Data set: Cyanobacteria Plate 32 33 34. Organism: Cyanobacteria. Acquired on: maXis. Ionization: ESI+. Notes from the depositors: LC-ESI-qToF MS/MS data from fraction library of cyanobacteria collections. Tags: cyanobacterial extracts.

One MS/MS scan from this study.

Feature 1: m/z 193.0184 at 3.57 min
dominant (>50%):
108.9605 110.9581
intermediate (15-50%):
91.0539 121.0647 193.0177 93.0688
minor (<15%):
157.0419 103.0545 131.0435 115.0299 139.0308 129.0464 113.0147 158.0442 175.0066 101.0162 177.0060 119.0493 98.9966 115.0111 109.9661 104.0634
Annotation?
The ion is C8H11Cl2O+.
Peak assignments: 193.0177 = precursor; 175.0066 = C8H9Cl2+ loss of H2O; 157.0419 = C8H10ClO+ loss of HCl; 139.0308 = C8H8Cl+ loss of H3ClO; 129.0464 = C7H10Cl+ loss of CHClO; 115.0299 = C6H8Cl+ loss of C2H3ClO; 113.0147 = C6H6Cl+ loss of C2H5ClO; 108.9605 = C3H3Cl2+ loss of C5H8O; 101.0162 = C5H6Cl+ loss of C3H5ClO; 91.0539 = C7H7+
